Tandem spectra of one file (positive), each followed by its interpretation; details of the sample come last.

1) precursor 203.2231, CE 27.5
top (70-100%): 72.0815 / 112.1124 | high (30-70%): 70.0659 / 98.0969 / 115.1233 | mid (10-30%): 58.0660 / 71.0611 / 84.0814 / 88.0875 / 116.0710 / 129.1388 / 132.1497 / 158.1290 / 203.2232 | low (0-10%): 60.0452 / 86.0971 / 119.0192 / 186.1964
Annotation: Likely formula C10H26N4 ([M+H]+, ion C10H27N4+). Likely class: Organonitrogen compounds.
Fragment ions: 203.2232 = precursor; 186.1964 = C10H24N3+; 132.1497 = C6H18N3+; 129.1388 = C7H17N2+; 115.1233 = C6H15N2+; 98.0969 = C6H12N+; 88.0875 = C3H10N3+; 86.0971 = C5H12N+; 84.0814 = C5H10N+; 72.0815 = C4H10N+; 71.0611 = C3H7N2+; 70.0659 = C4H8N+; 58.0660 = C3H8N+
Ranked candidates for C10H26N4 [M+H]+: Thermospermine, NCCCCNCCCNCCCN: 21%; N'-[3-[2-(methylamino)ethylamino]propyl]butane-1,4-diamine, CNCCNCCCNCCCCN: 4%; Spermine, NCCCNCCCCNCCCN: 4%; none of these: 71%

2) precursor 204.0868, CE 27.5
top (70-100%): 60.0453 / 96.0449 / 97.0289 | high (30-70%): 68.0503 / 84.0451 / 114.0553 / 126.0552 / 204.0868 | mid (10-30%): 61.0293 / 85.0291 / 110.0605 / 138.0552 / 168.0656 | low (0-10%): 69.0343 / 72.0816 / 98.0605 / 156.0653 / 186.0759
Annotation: Ion formula C8H14NO5+; adduct and structure open. Likely class: Organooxygen compounds.
Fragment ions: 204.0868 = precursor; 186.0759 = C8H12NO4+; 168.0656 = C8H10NO3+; 156.0653 = C7H10NO3+; 138.0552 = C7H8NO2+; 126.0552 = C6H8NO2+; 114.0553 = C5H8NO2+; 110.0605 = C6H8NO+; 98.0605 = C5H8NO+; 97.0289 = C5H5O2+; 96.0449 = C5H6NO+; 85.0291 = C4H5O2+; 84.0451 = C4H6NO+; 72.0816 = C4H10N+; 69.0343 = C4H5O+; 68.0503 = C4H6N+; 61.0293 = C2H5O2+; 60.0453 = C2H6NO+

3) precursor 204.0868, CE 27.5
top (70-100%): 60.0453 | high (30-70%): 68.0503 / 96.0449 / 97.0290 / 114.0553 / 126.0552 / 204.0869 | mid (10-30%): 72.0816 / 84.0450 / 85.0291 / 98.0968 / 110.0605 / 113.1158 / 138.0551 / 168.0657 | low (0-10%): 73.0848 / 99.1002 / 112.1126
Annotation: Ion formula C8H14NO5+; adduct and structure open. Likely class: Organooxygen compounds.
Fragment ions: 204.0869 = precursor; 168.0657 = C8H10NO3+; 138.0551 = C7H8NO2+; 126.0552 = C6H8NO2+; 114.0553 = C5H8NO2+; 110.0605 = C6H8NO+; 98.0968 = C6H12N+; 97.0290 = C5H5O2+; 96.0449 = C5H6NO+; 85.0291 = C4H5O2+; 84.0450 = C4H6NO+; 72.0816 = C4H10N+; 68.0503 = C4H6N+; 60.0453 = C2H6NO+

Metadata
Species named by the depositors: Cucurbita moschata
Acquired on: Q Exactive
Study: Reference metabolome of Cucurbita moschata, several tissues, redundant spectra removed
